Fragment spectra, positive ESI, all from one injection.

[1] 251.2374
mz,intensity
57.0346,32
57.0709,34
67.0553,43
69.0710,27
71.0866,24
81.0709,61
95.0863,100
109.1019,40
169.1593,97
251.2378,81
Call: The ion is C17H31O+. Likely class: Organooxygen compounds. Estimated probability 1.00. tR 306 s.
Annotated peaks: 251.2378: C17H31O+ precursor; 169.1593: C11H21O+ loss of C6H10; 109.1019: C8H13+ loss of C9H18O; 95.0863: C7H11+ loss of C10H20O; 81.0709: C6H9+ loss of C11H22O; 71.0866: C5H11+ loss of C12H20O; 69.0710: C5H9+ loss of C12H22O; 67.0553: C5H7+ loss of C12H24O; 57.0709: C4H9+ loss of C13H22O; 57.0346: C3H5O+ loss of C14H26

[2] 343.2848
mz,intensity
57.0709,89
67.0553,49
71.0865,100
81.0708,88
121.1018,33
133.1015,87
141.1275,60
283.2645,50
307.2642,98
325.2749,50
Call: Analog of 8-hydroxy-8-(3-octyloxiran-2-yl)octanoic acid (CCCCCCCCC1OC1C(O)CCCCCCC(=O)O); mass difference +28.0313, +C2H4. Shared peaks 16, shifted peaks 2. That gives C20H38O4 ([M+H]+). Treat the relationship as a lead only. tR 307 s.
Annotated peaks: 307.2642: C20H35O2+ loss of 2 H2O; 141.1275: C9H17O+; 81.0708: C6H9+; 71.0865: C5H11+; 67.0553: C5H7+; 57.0709: C4H9+

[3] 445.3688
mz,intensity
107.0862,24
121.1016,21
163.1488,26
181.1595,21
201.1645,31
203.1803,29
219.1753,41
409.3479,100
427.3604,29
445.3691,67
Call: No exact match. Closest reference: Panaxadiol, CC1(C)CCCC(C)(C2CCC3(C)C2C(O)CC2C4(C)CCC(O)C(C)(C)C4CCC23C)O1 ([M+H-H2O]+ 443.3884), shifted by +1.9793 (+O -CH2). 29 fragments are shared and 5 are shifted. That gives C29H49O3+. Treat the relationship as a lead only. tR 309 s.
Annotated peaks: 445.3691: C29H49O3+ precursor; 427.3604: C29H47O2+ loss of H2O; 409.3479: C29H45O+ loss of 2 H2O; 219.1753: C15H23O+; 203.1803: C15H23+; 201.1645: C15H21+; 163.1488: C12H19+; 107.0862: C8H11+

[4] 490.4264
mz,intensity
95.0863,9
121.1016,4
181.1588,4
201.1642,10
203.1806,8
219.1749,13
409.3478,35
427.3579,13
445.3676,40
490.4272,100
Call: The ion is C31H56NO3+. Estimated probability 0.91. tR 310 s.
Annotated peaks: 490.4272: C31H56NO3+ precursor; 445.3676: C29H49O3+ loss of C2H7N; 427.3579: C29H47O2+ loss of C2H9NO; 409.3478: C29H45O+ loss of C2H11NO2; 219.1749: C15H23O+; 203.1806: C15H23+; 201.1642: C15H21+; 181.1588: C12H21O+; 95.0863: C7H11+

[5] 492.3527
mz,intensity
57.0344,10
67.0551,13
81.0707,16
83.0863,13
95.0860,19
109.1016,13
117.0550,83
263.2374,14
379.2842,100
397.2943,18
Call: Ion C25H50NO8+, likely [M+NH4]+ of C25H46O8; structure open. Likely class: Fatty Acyls. Estimated probability 0.99. tR 313 s.
Annotated peaks: 397.2943: C23H41O5+ loss of C2H9NO3; 379.2842: C23H39O4+ loss of C2H11NO4; 263.2374: C18H31O+; 117.0550: C5H9O3+; 109.1016: C8H13+; 95.0860: C7H11+; 83.0863: C6H11+; 81.0707: C6H9+; 67.0551: C5H7+; 57.0344: C3H5O+

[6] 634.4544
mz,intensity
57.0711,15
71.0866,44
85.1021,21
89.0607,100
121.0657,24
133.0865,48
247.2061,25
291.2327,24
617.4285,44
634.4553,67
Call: [M+NH4]+ of Nonoxynol-9 (C33H60O10); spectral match. CCCCCCCCCc1ccc(OCCOCCOCCOCCOCCOCCOCCOCCOCCO)cc1. Belongs to Benzenoids > Phenol ethers. tR 314 s.
Annotated peaks: 634.4553: C33H64NO10+ precursor; 617.4285: C33H61O10+ loss of NH3; 291.2327: C19H31O2+ (*CCOCCOc1ccc(CCCCCCCCC)cc1); 247.2061: C17H27O+ (*CCOc1ccc(CCCCCCCCC)cc1); 121.0657: C8H9O+; 89.0607: C4H9O2+ (*CCOCCO); 85.1021: C6H13+ (*CCCCCC); 71.0866: C5H11+ (*CCCCC)

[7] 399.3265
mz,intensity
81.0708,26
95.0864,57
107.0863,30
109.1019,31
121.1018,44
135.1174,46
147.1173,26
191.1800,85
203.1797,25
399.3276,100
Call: Level 3: related to the [M+H-2H2O]+ ion of Obeticholic acid, CCC1C(O)C2C3CCC(C(C)CCC(=O)O)C3(C)CCC2C2(C)CCC(O)CC12, with +CH2 (+14.0157 Da). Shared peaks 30, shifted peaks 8. That gives C27H43O2+. Most simply one more CH2 (methylated form or homolog), position undetermined. The formula is firmer than the structure. tR 314 s.
Annotated peaks: 399.3276: C27H43O2+ precursor; 203.1797: C15H23+ loss of C12H20O2; 191.1800: C14H23+; 109.1019: C8H13+; 107.0863: C8H11+; 95.0864: C7H11+; 81.0708: C6H9+

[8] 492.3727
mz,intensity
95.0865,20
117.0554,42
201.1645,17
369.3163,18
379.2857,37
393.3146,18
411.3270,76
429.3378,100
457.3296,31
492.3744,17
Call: Ion C29H50NO5+, likely [M+NH4]+ of C29H46O5; structure open. Estimated probability 0.97. tR 315 s.
Annotated peaks: 492.3744: C29H50NO5+ precursor; 457.3296: C29H45O4+ loss of H2O + NH3; 429.3378: C28H45O3+ loss of CH5NO2; 411.3270: C28H43O2+ loss of CH7NO3; 393.3146: C28H41O+ loss of CH9NO4; 379.2857: C23H39O4+ loss of C6H11NO; 369.3163: C26H41O+ loss of C3H9NO4; 201.1645: C15H21+; 117.0554: C5H9O3+; 95.0865: C7H11+

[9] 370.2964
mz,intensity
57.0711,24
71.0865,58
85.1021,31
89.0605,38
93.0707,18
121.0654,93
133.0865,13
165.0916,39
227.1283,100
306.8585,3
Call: Ion C21H40NO4+, likely [M+NH4]+ of C21H36O4; structure open. Likely class: Phenol ethers. Estimated probability 0.97. tR 316 s.
Annotated peaks: 227.1283: C12H19O4+ loss of C9H21N; 165.0916: C10H13O2+; 121.0654: C8H9O+; 93.0707: C7H9+; 85.1021: C6H13+; 71.0865: C5H11+; 57.0711: C4H9+
Candidates for C21H36O4 [M+NH4]+, with the chance of each: CCCCCCC(C)(C)c1ccc(OCCOCCOCCO)cc1 0.30; something else 0.70

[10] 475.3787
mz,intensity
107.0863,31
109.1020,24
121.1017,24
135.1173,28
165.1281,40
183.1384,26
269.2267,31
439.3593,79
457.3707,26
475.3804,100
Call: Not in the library, but it fragments like Panaxadiol (CC1(C)CCCC(C)(C2CCC3(C)C2C(O)CC2C4(C)CCC(O)C(C)(C)C4CCC23C)O1) offset by +13.9793 = +O -H2. (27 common, 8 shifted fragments) Likely C30H50O4, observed as [M+H]+. The link is tentative. tR 316 s.
Annotated peaks: 475.3804: C30H51O4+ precursor; 457.3707: C30H49O3+ loss of H2O; 439.3593: C30H47O2+ loss of 2 H2O; 109.1020: C8H13+; 107.0863: C8H11+

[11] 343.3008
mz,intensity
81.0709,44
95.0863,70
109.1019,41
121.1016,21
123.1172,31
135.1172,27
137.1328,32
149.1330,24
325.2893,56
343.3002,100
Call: The ion is C24H39O+. Likely class: Steroids and steroid derivatives. Estimated probability 1.00. tR 321 s.
Annotated peaks: 343.3002: C24H39O+ precursor; 325.2893: C24H37+ loss of H2O; 149.1330: C11H17+ loss of C13H22O; 137.1328: C10H17+; 123.1172: C9H15+; 109.1019: C8H13+; 95.0863: C7H11+; 81.0709: C6H9+

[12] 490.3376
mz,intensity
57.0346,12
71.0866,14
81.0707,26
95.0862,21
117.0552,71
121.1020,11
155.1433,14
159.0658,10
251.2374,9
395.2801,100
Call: Ion C25H48NO8+, likely [M+NH4]+ of C25H44O8; structure open. Estimated probability 0.94. tR 323 s.
Annotated peaks: 395.2801: C23H39O5+ loss of C2H9NO3; 251.2374: C17H31O+; 159.0658: C7H11O4+; 155.1433: C10H19O+; 117.0552: C5H9O3+; 95.0862: C7H11+; 81.0707: C6H9+; 71.0866: C5H11+; 57.0346: C3H5O+

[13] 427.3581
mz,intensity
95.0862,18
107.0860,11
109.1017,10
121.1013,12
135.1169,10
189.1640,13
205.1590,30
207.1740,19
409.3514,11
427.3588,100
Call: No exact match. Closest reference: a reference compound, CC(=CCCC(C)C1CCC2(C)C3=CCC4C(C)(C)C(=O)CCC4(C)C3CCC12C)C(=O)O ([M+H]+ 455.3520), shifted by -27.9949 (-CO). 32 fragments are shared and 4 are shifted. Ion C29H47O2+, neutral C29H46O2. Treat the relationship as a lead only. tR 323 s.
Annotated peaks: 427.3588: C29H47O2+ precursor; 207.1740: C14H23O+; 205.1590: C14H21O+; 189.1640: C14H21+; 109.1017: C8H13+; 107.0860: C8H11+; 95.0862: C7H11+

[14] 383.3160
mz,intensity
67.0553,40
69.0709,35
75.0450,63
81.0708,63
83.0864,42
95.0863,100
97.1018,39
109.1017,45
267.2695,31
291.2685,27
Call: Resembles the [M+H-H2O]+ spectrum of MG 18:1 (m/z 339.2894); the precursor differs by +C2H4O. (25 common, 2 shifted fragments) Ion formula C23H43O4+. Treat the relationship as a lead only. tR 324 s.
Annotated peaks: 291.2685: C20H35O+ loss of C3H8O3; 109.1017: C8H13+; 97.1018: C7H13+; 95.0863: C7H11+; 83.0864: C6H11+; 81.0708: C6H9+; 69.0709: C5H9+; 67.0553: C5H7+

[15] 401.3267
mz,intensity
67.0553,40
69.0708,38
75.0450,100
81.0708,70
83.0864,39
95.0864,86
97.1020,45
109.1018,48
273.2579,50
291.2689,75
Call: Ion formula probably C23H45O5+. Estimated probability 0.52. tR 324 s.
Annotated peaks: 291.2689: C20H35O+ loss of C3H10O4; 273.2579: C20H33+ loss of C3H12O5; 109.1018: C8H13+; 97.1020: C7H13+; 95.0864: C7H11+; 83.0864: C6H11+; 81.0708: C6H9+; 75.0450: C3H7O2+; 69.0708: C5H9+; 67.0553: C5H7+

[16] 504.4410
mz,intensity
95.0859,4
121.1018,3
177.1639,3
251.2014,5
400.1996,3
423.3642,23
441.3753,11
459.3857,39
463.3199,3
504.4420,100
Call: The ion is C32H58NO3+. Estimated probability 0.97. tR 325 s.
Annotated peaks: 504.4420: C32H58NO3+ precursor; 459.3857: C30H51O3+ loss of C2H7N; 441.3753: C30H49O2+ loss of C2H9NO; 423.3642: C30H47O+ loss of C2H11NO2; 251.2014: C16H27O2+; 177.1639: C13H21+; 95.0859: C7H11+

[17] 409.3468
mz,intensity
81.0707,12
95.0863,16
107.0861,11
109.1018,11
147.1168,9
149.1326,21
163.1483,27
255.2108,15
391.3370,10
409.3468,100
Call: The ion is C29H45O+. Estimated probability 1.00. tR 326 s.
Annotated peaks: 409.3468: C29H45O+ precursor; 391.3370: C29H43+ loss of H2O; 255.2108: C19H27+ loss of C10H18O; 163.1483: C12H19+; 149.1326: C11H17+; 109.1018: C8H13+; 107.0861: C8H11+; 95.0863: C7H11+; 81.0707: C6H9+

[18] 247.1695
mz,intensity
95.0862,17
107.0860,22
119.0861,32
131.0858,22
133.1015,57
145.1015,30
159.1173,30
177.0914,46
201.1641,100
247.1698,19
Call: The ion is C16H23O2+. Estimated probability 1.00. tR 327 s.
Annotated peaks: 247.1698: C16H23O2+ precursor; 201.1641: C15H21+ loss of CH2O2; 177.0914: C11H13O2+ loss of C5H10; 159.1173: C12H15+ loss of C4H8O2; 145.1015: C11H13+ loss of C5H10O2; 131.0858: C10H11+ loss of C6H12O2; 119.0861: C9H11+ loss of C7H12O2; 107.0860: C8H11+ loss of C8H12O2; 95.0862: C7H11+ loss of C9H12O2

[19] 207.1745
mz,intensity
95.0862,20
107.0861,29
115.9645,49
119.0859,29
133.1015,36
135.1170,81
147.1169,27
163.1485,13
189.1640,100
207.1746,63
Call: The ion is C14H23O+. Estimated probability 1.00. tR 327 s.
Annotated peaks: 207.1746: C14H23O+ precursor; 189.1640: C14H21+ loss of H2O; 163.1485: C12H19+ loss of C2H4O; 119.0859: C9H11+ loss of C5H12O; 107.0861: C8H11+ loss of C6H12O; 95.0862: C7H11+ loss of C7H12O

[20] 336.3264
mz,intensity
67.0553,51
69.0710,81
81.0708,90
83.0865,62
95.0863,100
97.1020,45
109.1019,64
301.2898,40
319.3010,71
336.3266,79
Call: The ion is C22H42NO+. Estimated probability 0.99. tR 330 s.
Annotated peaks: 336.3266: C22H42NO+ precursor; 319.3010: C22H39O+ loss of NH3; 301.2898: C22H37+ loss of H2O + NH3; 109.1019: C8H13+; 97.1020: C7H13+; 95.0863: C7H11+; 83.0865: C6H11+; 81.0708: C6H9+; 69.0710: C5H9+; 67.0553: C5H7+

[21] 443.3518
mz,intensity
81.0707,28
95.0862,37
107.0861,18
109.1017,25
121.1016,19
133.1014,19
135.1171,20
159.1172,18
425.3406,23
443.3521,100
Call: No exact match. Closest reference: Protopanaxatriol, CC(C)=CCCC(C)(O)C1CCC2(C)C1C(O)CC1C3(C)CCC(O)C(C)(C)C3C(O)CC12C ([M+H-2H2O]+ 441.3727), shifted by +1.9793 (+O -CH2). (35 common, 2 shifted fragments) Ion formula C29H47O3+. Treat the relationship as a lead only. tR 332 s.
Annotated peaks: 443.3521: C29H47O3+ precursor; 425.3406: C29H45O2+ loss of H2O; 159.1172: C12H15+; 109.1017: C8H13+; 107.0861: C8H11+; 95.0862: C7H11+; 81.0707: C6H9+

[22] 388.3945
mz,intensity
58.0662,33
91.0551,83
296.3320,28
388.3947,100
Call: N-Benzyldimethylstearyl ammonium, CCCCCCCCCCCCCCCCCC[N+](C)(C)Cc1ccccc1 or a close isomer (C27H50N, [M]+). Likely class: Benzene and substituted derivatives. Estimated probability 0.97. tR 334 s.
Annotated peaks: 388.3947: C27H50N+ precursor; 296.3320: C20H42N+ loss of C7H8; 91.0551: C7H7+; 58.0662: C3H8N+
Candidates for C27H50N [M]+, with the chance of each: N-Benzyldimethylstearyl ammonium, CCCCCCCCCCCCCCCCCC[N+](C)(C)Cc1ccccc1 0.97; something else 0.03

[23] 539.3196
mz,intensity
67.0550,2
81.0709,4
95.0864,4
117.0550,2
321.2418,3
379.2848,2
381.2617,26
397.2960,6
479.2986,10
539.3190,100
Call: Ion C27H48NaO9+, likely [M+Na]+ of C27H48O9; structure open. This ion alone may not settle the call. Estimated probability 0.91. tR 334 s.
Annotated peaks: 539.3190: C27H48NaO9+ precursor; 479.2986: C25H44NaO7+ loss of C2H4O2; 381.2617: C20H38NaO5+ loss of C7H10O4; 117.0550: C5H9O3+; 95.0864: C7H11+; 81.0709: C6H9+; 67.0550: C5H7+

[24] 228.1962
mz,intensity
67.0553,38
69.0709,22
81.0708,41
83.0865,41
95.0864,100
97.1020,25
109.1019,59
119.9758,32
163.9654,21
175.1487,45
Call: The ion is C13H26NO2+. Likely class: Fatty Acyls. Estimated probability 1.00. tR 336 s.
Annotated peaks: 175.1487: C13H19+ loss of 2 H2O + NH3; 109.1019: C8H13+ loss of C5H13NO2; 97.1020: C7H13+ loss of C6H13NO2; 95.0864: C7H11+ loss of C6H15NO2; 83.0865: C6H11+ loss of C7H15NO2; 81.0708: C6H9+ loss of C7H17NO2; 69.0709: C5H9+ loss of C8H17NO2; 67.0553: C5H7+ loss of C8H19NO2

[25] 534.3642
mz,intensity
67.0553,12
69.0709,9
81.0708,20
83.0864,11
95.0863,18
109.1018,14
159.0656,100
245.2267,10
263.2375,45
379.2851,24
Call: Ion C27H52NO9+, likely [M+NH4]+ of C27H48O9; structure open. Estimated probability 0.98. tR 337 s.
Annotated peaks: 263.2375: C18H31O+; 245.2267: C18H29+; 159.0656: C7H11O4+; 109.1018: C8H13+; 95.0863: C7H11+; 83.0864: C6H11+; 81.0708: C6H9+; 69.0709: C5H9+; 67.0553: C5H7+

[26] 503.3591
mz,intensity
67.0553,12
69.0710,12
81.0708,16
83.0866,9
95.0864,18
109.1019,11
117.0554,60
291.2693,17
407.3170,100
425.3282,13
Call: Ion C27H51O8+, likely [M+H]+ of C27H50O8; structure open. Estimated probability 0.98. tR 338 s.
Annotated peaks: 425.3282: C25H45O5+ loss of C2H6O3; 407.3170: C25H43O4+ loss of C2H8O4; 291.2693: C20H35O+; 117.0554: C5H9O3+; 109.1019: C8H13+; 95.0864: C7H11+; 83.0866: C6H11+; 81.0708: C6H9+; 69.0710: C5H9+; 67.0553: C5H7+

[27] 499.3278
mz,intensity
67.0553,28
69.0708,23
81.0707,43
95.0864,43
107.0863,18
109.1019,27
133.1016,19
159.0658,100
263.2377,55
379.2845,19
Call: Ion C27H47O8+, likely [M+H]+ of C27H46O8; structure open. Likely class: Glycerolipids. Estimated probability 0.96. tR 338 s.
Annotated peaks: 379.2845: C23H39O4+ loss of C4H8O4; 263.2377: C18H31O+; 159.0658: C7H11O4+; 109.1019: C8H13+; 107.0863: C8H11+; 95.0864: C7H11+; 81.0707: C6H9+; 69.0708: C5H9+; 67.0553: C5H7+
Candidates for C27H46O8 [M+H]+, with the chance of each: 2,3-diacetyloxypropyl 12-acetyloxyoctadec-9-enoate, CCCCCCC(CC=CCCCCCCCC(=O)OCC(COC(C)=O)OC(C)=O)OC(C)=O 0.26; 2,3-diacetyloxypropyl (E)-3-acetyloxyoctadec-9-enoate, CCCCCCCCC=CCCCCCC(CC(=O)OCC(COC(C)=O)OC(C)=O)OC(C)=O 0.06; something else 0.68

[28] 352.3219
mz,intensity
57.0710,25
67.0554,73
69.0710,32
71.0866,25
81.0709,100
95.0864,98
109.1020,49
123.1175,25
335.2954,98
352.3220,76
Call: The ion is C22H42NO2+. Likely class: Fatty Acyls. Estimated probability 1.00. tR 339 s.
Annotated peaks: 352.3220: C22H42NO2+ precursor; 335.2954: C22H39O2+ loss of NH3; 123.1175: C9H15+; 109.1020: C8H13+; 95.0864: C7H11+; 81.0709: C6H9+; 71.0866: C5H11+; 69.0710: C5H9+; 67.0554: C5H7+; 57.0710: C4H9+

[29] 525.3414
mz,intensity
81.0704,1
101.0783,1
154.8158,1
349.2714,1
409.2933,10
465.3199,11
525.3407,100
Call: Ion C27H50NaO8+, likely [M+Na]+ of C27H50O8; structure open. This ion alone may not settle the call. Estimated probability 0.91. tR 339 s.
Annotated peaks: 525.3407: C27H50NaO8+ precursor; 465.3199: C25H46NaO6+ loss of C2H4O2; 409.2933: C22H42NaO5+ loss of C5H8O3; 349.2714: C20H38NaO3+ loss of C7H12O5; 81.0704: C6H9+

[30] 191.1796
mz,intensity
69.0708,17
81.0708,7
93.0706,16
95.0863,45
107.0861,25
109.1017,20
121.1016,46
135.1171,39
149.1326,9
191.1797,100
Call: The ion is C14H23+. Estimated probability 1.00. tR 341 s.
Annotated peaks: 191.1797: C14H23+ precursor; 149.1326: C11H17+ loss of C3H6; 109.1017: C8H13+ loss of C6H10; 107.0861: C8H11+ loss of C6H12; 95.0863: C7H11+ loss of C7H12; 93.0706: C7H9+ loss of C7H14; 81.0708: C6H9+ loss of C8H14; 69.0708: C5H9+ loss of C9H14

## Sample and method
Sample origin: Cerbera manghas
Instrument: Q Exactive
Material: leaves
Extract: ethyl acetate (100%)
Method: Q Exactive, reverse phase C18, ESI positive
Project: sdiv ecometabolomics toydataset
MassIVE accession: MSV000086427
